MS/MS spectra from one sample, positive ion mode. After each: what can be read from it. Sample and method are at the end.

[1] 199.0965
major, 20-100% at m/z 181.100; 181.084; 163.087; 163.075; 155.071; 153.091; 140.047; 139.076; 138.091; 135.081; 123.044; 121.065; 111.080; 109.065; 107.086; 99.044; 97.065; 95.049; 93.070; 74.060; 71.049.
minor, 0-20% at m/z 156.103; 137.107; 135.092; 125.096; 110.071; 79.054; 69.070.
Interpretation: No confident match or formula. Observed at 0.5 min.

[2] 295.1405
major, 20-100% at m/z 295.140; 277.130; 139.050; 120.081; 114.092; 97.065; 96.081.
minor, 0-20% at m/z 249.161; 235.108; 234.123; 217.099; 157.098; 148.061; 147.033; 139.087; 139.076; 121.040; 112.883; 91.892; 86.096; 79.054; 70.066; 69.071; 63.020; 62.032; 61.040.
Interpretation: Best ion formula, uncertain: C13H19N4O4+. Observed at 0.5 min.
Peak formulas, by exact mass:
m/z 69.071 C5H9+
m/z 79.054 C6H7+
m/z 96.081 C6H10N+
m/z 97.065 C6H9O+
m/z 114.092 C6H12NO+
m/z 120.081 C8H10N+
m/z 121.040 C6H5N2O+
m/z 139.050 C6H7N2O2+
m/z 139.087 C7H11N2O+
m/z 157.098 C7H13N2O2+
m/z 234.123 C12H16N3O2+ (loss of CH3NO2)
m/z 235.108 C12H15N2O3+ (loss of CH4N2O)
m/z 277.130 C13H17N4O3+ (loss of H2O)
m/z 295.140 C13H19N4O4+ (precursor)

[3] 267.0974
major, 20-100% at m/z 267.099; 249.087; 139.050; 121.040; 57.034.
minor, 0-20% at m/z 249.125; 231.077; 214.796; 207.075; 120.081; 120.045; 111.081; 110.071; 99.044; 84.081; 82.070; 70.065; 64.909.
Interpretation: Composition C12H15N2O5+; not identified further. Observed at 0.5 min.
Peak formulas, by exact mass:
m/z 57.034 C3H5O+
m/z 84.081 C5H10N+
m/z 99.044 C5H7O2+
m/z 120.045 C7H6NO+
m/z 120.081 C8H10N+
m/z 121.040 C6H5N2O+
m/z 139.050 C6H7N2O2+
m/z 231.077 C12H11N2O3+ (loss of 2 H2O)
m/z 249.087 C12H13N2O4+ (loss of H2O)
m/z 267.099 C12H15N2O5+ (precursor)

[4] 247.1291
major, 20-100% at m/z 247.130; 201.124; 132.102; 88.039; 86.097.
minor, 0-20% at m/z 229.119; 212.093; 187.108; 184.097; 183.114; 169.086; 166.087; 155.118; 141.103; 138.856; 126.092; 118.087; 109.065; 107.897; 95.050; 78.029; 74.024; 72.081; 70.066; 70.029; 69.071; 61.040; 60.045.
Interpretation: Likely formula C10H18N2O5 ([M+H]+, ion C10H19N2O5+). Observed at 0.7 min.
Peak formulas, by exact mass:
m/z 60.045 C2H6NO+
m/z 69.071 C5H9+
m/z 70.029 C3H4NO+
m/z 72.081 C4H10N+
m/z 74.024 C2H4NO2+
m/z 86.097 C5H12N+
m/z 88.039 C3H6NO2+
m/z 109.065 C7H9O+
m/z 118.087 C5H12NO2+
m/z 132.102 C6H14NO2+
m/z 141.103 C7H13N2O+
m/z 155.118 C8H15N2O+ (loss of C2H4O4)
m/z 166.087 C9H12NO2+ (loss of CH7NO3)
m/z 169.086 C9H13O3+ (loss of CH6N2O2)
m/z 184.097 C9H14NO3+ (loss of CH5NO2)
m/z 187.108 C8H15N2O3+ (loss of C2H4O2)
m/z 201.124 C9H17N2O3+ (loss of CH2O2)
m/z 212.093 C10H14NO4+ (loss of H2O + NH3)
m/z 229.119 C10H17N2O4+ (loss of H2O)
m/z 247.130 C10H19N2O5+ (precursor)
Possible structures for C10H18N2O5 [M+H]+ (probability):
beta-Aspartylleucine, CC(C)CC(NC(=O)CC(N)C(=O)O)C(=O)O, p=0.43
Asp-Ile, CCC(C)C(NC(=O)C(N)CC(=O)O)C(=O)O, p=0.03
something else, p=0.54

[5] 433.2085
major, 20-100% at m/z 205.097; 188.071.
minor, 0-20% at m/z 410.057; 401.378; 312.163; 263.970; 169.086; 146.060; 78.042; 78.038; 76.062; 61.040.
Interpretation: Likely formula C21H28N4O6 ([M+H]+, ion C21H29N4O6+). Observed at 0.8 min.
Peak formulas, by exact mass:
m/z 146.060 C9H8NO+
m/z 169.086 C9H13O3+
m/z 188.071 C11H10NO2+
m/z 205.097 C11H13N2O2+

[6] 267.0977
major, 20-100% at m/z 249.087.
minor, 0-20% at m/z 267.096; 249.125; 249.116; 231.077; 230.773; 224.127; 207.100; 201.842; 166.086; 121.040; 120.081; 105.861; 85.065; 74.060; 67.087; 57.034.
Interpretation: Composition C12H15N2O5+; not identified further. Observed at 0.8 min.
Peak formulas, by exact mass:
m/z 57.034 C3H5O+
m/z 74.060 C3H8NO+
m/z 121.040 C6H5N2O+
m/z 166.086 C9H12NO2+
m/z 231.077 C12H11N2O3+ (loss of 2 H2O)
m/z 249.087 C12H13N2O4+ (loss of H2O)
m/z 267.096 C12H15N2O5+ (precursor)

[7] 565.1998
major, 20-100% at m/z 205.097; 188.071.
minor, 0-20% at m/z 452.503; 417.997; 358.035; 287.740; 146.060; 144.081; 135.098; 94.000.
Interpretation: No confident match or formula. Observed at 1.0 min.

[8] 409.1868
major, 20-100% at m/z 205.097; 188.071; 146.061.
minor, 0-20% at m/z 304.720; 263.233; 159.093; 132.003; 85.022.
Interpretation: Composition C22H25N4O4+; not identified further. Likely class: Indoles and derivatives. Observed at 1.0 min.
Peak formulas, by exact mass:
m/z 146.061 C9H8NO+
m/z 159.093 C10H11N2+
m/z 188.071 C11H10NO2+
m/z 205.097 C11H13N2O2+
Possible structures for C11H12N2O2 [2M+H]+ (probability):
Tryptophan, NC(Cc1c[nH]c2ccccc12)C(=O)O, p=0.30
something else, p=0.70

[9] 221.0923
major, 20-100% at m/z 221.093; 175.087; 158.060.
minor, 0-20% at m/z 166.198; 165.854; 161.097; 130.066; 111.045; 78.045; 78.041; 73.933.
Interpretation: Likely formula C11H12N2O3 ([M+H]+, ion C11H13N2O3+). Observed at 1.0 min.
Peak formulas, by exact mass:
m/z 111.045 C6H7O2+
m/z 130.066 C9H8N+ (loss of C2H5NO3)
m/z 158.060 C10H8NO+ (loss of CH5NO2)
m/z 175.087 C10H11N2O+ (loss of CH2O2)
m/z 221.093 C11H13N2O3+ (precursor)
Possible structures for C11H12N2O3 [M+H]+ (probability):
Oxindolylalanine, NC(CC1C(=O)Nc2ccccc21)C(=O)O, p=0.36
O=C(O)C1CC2c3ccccc3NOC2N1, p=0.04
2-(3-amino-2-oxo-3,4-dihydro-1H-quinolin-4-yl)acetic acid, NC1C(=O)Nc2ccccc2C1CC(=O)O, p=0.04
O=C(O)C1CC2(O)c3ccccc3NC2N1, p=0.03
something else, p=0.53

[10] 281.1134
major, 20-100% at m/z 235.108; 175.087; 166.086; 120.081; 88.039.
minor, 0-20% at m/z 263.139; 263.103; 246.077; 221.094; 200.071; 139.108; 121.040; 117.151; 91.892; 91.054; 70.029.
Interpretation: Level 2: Asp-Phe | C13H16N2O5 | [M+H]+ | NC(CC(=O)O)C(O)=NC(Cc1ccccc1)C(=O)O. Compound class: Organic acids and derivatives > Carboxylic acids and derivatives. Observed at 1.0 min.
Peak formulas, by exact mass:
m/z 70.029 C3H4NO+
m/z 88.039 C3H6NO2+
m/z 91.054 C7H7+ benzyl/tropylium
m/z 120.081 C8H10N+ phenylalanine immonium
m/z 166.086 C9H12NO2+
m/z 175.087 C10H11N2O+
m/z 200.071 C12H10NO2+ (loss of CH7NO3)
m/z 235.108 C12H15N2O3+ (loss of CH2O2)
m/z 246.077 C13H12NO4+ (loss of H2O + NH3)
m/z 263.103 C13H15N2O4+ (loss of H2O)

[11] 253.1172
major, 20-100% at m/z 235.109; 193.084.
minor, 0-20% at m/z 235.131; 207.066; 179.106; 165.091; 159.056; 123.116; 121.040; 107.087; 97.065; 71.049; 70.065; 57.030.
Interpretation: No annotation. Observed at 1.1 min.

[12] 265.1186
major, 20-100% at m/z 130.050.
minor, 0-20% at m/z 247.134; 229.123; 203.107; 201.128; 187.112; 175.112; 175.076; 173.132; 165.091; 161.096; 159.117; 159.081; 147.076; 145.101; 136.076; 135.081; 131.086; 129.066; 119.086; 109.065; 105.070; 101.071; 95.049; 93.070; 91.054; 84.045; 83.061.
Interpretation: Formula C13H16N2O4, ion [M+H]+. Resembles Phenylacetylglutamine (N=C(O)CCC(N=C(O)Cc1ccccc1)C(=O)O) but not peak for peak; possibly an isomer. Observed at 1.6 min.
Peak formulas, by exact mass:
m/z 83.061 C4H7N2+
m/z 84.045 C4H6NO+
m/z 91.054 C7H7+
m/z 101.071 C4H9N2O+
m/z 129.066 C5H9N2O2+
m/z 130.050 C5H8NO3+
m/z 136.076 C8H10NO+
m/z 147.076 C5H11N2O3+

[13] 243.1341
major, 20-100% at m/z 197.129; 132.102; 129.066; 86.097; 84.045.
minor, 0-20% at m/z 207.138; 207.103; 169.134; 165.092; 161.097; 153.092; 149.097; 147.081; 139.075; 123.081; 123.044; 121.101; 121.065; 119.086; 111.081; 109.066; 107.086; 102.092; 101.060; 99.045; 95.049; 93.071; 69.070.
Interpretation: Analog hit: Pyroglutamylvaline | CC(C)C(NC(=O)C1CCC(=O)N1)C(=O)O | [M+H]+ | delta +14.0157 | +CH2. So [M+H]+ of C11H18N2O4. The link is tentative. Observed at 2.0 min.
Peak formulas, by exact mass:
m/z 69.070 C5H9+
m/z 84.045 C4H6NO+
m/z 86.097 C5H12N+
m/z 119.086 C9H11+
m/z 129.066 C5H9N2O2+
m/z 132.102 C6H14NO2+
m/z 169.134 C9H17N2O+ (loss of C2H2O3)
m/z 197.129 C10H17N2O2+ (loss of CH2O2)

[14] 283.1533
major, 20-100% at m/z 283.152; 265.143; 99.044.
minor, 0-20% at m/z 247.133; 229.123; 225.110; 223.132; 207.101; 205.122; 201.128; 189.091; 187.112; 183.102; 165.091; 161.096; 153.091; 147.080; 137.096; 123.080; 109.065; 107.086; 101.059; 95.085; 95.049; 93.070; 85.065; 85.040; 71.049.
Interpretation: Unknown. Observed at 2.2 min.

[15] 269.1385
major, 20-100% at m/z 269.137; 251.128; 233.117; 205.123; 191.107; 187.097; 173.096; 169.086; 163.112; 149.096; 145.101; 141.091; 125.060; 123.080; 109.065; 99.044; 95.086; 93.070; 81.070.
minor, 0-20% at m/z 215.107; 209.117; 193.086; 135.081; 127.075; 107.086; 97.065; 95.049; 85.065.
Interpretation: No annotation. Observed at 2.4 min.

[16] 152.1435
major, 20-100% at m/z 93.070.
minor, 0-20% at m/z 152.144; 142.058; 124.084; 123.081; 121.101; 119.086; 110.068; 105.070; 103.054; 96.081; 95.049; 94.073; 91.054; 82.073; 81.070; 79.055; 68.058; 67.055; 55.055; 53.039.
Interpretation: Composition C10H18N+; not identified further. Observed at 2.8 min.
Peak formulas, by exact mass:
m/z 79.055 C6H7+ (loss of C4H11N)
m/z 93.070 C7H9+ (loss of C3H9N)
m/z 121.101 C9H13+ (loss of CH5N)
m/z 152.144 C10H18N+ (precursor)

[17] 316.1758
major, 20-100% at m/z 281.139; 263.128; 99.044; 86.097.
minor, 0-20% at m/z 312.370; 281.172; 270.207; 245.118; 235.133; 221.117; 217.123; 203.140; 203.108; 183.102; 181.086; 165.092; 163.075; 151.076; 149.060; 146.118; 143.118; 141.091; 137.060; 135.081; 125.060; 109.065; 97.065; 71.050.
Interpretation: Composition C15H26NO6+; not identified further. Observed at 2.8 min.
Peak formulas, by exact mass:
m/z 71.050 C4H7O+
m/z 99.044 C5H7O2+
m/z 109.065 C7H9O+
m/z 135.081 C9H11O+
m/z 137.060 C8H9O2+
m/z 141.091 C8H13O2+
m/z 151.076 C9H11O2+
m/z 163.075 C10H11O2+
m/z 165.092 C10H13O2+
m/z 183.102 C10H15O3+
m/z 203.108 C13H15O2+
m/z 221.117 C13H17O3+ (loss of C2H9NO3)
m/z 235.133 C14H19O3+ (loss of CH7NO3)
m/z 245.118 C15H17O3+ (loss of H9NO3)
m/z 263.128 C15H19O4+ (loss of 2 H2O + NH3)
m/z 281.139 C15H21O5+ (loss of H2O + NH3)

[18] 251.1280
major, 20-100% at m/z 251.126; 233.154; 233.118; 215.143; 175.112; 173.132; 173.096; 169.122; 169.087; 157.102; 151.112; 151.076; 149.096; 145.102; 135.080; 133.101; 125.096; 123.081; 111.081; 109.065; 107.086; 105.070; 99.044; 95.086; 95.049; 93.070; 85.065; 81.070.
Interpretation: Composition C14H19O4+; not identified further. Observed at 2.9 min.
Peak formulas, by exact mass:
m/z 81.070 C6H9+
m/z 85.065 C5H9O+
m/z 93.070 C7H9+
m/z 95.049 C6H7O+
m/z 95.086 C7H11+
m/z 99.044 C5H7O2+
m/z 105.070 C8H9+
m/z 107.086 C8H11+
m/z 109.065 C7H9O+
m/z 111.081 C7H11O+
m/z 123.081 C8H11O+
m/z 125.096 C8H13O+
m/z 133.101 C10H13+
m/z 135.080 C9H11O+
m/z 145.102 C11H13+
m/z 149.096 C10H13O+
m/z 151.076 C9H11O2+
m/z 151.112 C10H15O+
m/z 157.102 C12H13+ (loss of C2H6O4)
m/z 169.087 C9H13O3+ (loss of C5H6O)
m/z 169.122 C10H17O2+ (loss of C4H2O2)
m/z 173.096 C12H13O+ (loss of C2H6O3)
m/z 173.132 C13H17+ (loss of CH2O4)
m/z 175.112 C12H15O+ (loss of C2H4O3)
m/z 233.118 C14H17O3+ (loss of H2O)
m/z 251.126 C14H19O4+ (precursor)

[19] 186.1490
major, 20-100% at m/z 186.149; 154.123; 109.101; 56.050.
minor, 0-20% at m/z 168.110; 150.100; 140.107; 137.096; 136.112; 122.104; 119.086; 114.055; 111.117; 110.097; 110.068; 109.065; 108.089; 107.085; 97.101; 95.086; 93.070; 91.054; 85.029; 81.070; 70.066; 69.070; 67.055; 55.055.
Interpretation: Likely formula C10H19NO2 ([M+H]+, ion C10H20NO2+). Observed at 3.0 min.
Peak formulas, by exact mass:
m/z 56.050 C3H6N+
m/z 67.055 C5H7+
m/z 69.070 C5H9+
m/z 81.070 C6H9+
m/z 85.029 C4H5O2+
m/z 91.054 C7H7+ (loss of C3H13NO2)
m/z 93.070 C7H9+ (loss of C3H11NO2)
m/z 95.086 C7H11+ (loss of C3H9NO2)
m/z 109.101 C8H13+ (loss of C2H7NO2)
m/z 111.117 C8H15+ (loss of C2H5NO2)
m/z 119.086 C9H11+ (loss of CH9NO2)
m/z 136.112 C9H14N+ (loss of CH6O2)
m/z 137.096 C9H13O+ (loss of CH7NO)
m/z 154.123 C9H16NO+ (loss of CH4O)
m/z 186.149 C10H20NO2+ (precursor)
Possible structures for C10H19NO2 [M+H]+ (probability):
methyl 2-[1-(aminomethyl)cyclohexyl]acetate, COC(=O)CC1(CN)CCCCC1, p=0.50
something else, p=0.50

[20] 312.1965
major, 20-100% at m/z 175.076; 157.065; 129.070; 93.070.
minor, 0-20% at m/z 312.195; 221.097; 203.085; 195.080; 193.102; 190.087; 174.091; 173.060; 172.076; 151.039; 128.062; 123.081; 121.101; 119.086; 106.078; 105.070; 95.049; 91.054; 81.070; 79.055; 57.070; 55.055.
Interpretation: Composition C20H26NO2+; not identified further. Observed at 3.2 min.
Peak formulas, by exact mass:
m/z 79.055 C6H7+
m/z 91.054 C7H7+
m/z 93.070 C7H9+
m/z 95.049 C6H7O+
m/z 105.070 C8H9+
m/z 121.101 C9H13+
m/z 123.081 C8H11O+
m/z 129.070 C10H9+
m/z 157.065 C11H9O+
m/z 175.076 C11H11O2+
m/z 312.195 C20H26NO2+ (precursor)

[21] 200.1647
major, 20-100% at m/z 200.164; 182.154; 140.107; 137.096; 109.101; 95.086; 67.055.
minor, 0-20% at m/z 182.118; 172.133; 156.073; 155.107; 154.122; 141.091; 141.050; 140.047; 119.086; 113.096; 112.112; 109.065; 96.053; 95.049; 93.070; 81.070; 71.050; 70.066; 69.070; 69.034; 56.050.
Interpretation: Best ion formula, uncertain: C11H22NO2+. Observed at 3.2 min.
Peak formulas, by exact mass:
m/z 56.050 C3H6N+
m/z 67.055 C5H7+
m/z 69.034 C4H5O+
m/z 69.070 C5H9+
m/z 70.066 C4H8N+
m/z 71.050 C4H7O+
m/z 81.070 C6H9+
m/z 93.070 C7H9+
m/z 95.049 C6H7O+
m/z 95.086 C7H11+
m/z 109.065 C7H9O+ (loss of C4H13NO)
m/z 109.101 C8H13+ (loss of C3H9NO2)
m/z 112.112 C7H14N+ (loss of C4H8O2)
m/z 113.096 C7H13O+ (loss of C4H9NO)
m/z 119.086 C9H11+ (loss of C2H11NO2)
m/z 137.096 C9H13O+ (loss of C2H9NO)
m/z 140.107 C8H14NO+ (loss of C3H8O)
m/z 141.091 C8H13O2+ (loss of C3H9N)
m/z 154.122 C9H16NO+ (loss of C2H6O)
m/z 155.107 C9H15O2+ (loss of C2H7N)
m/z 172.133 C9H18NO2+ (loss of C2H4)
m/z 182.154 C11H20NO+ (loss of H2O)
m/z 200.164 C11H22NO2+ (precursor)

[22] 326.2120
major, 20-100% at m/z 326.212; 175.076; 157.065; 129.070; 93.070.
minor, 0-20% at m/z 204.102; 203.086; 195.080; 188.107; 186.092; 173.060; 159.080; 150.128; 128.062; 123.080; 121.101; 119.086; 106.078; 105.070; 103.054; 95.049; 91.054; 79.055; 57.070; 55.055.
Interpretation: Composition C21H28NO2+; not identified further. Observed at 3.2 min.
Peak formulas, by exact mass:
m/z 79.055 C6H7+
m/z 91.054 C7H7+
m/z 93.070 C7H9+
m/z 95.049 C6H7O+
m/z 105.070 C8H9+
m/z 119.086 C9H11+
m/z 121.101 C9H13+
m/z 123.080 C8H11O+
m/z 129.070 C10H9+
m/z 157.065 C11H9O+
m/z 175.076 C11H11O2+
m/z 188.107 C12H14NO+
m/z 204.102 C12H14NO2+
m/z 326.212 C21H28NO2+ (precursor)

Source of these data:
Source: Homo sapiens
Mass spectrometer: Q Exactive
Sample metadata: material: skin swab
Project: Pharm vs Control Skin study
MassIVE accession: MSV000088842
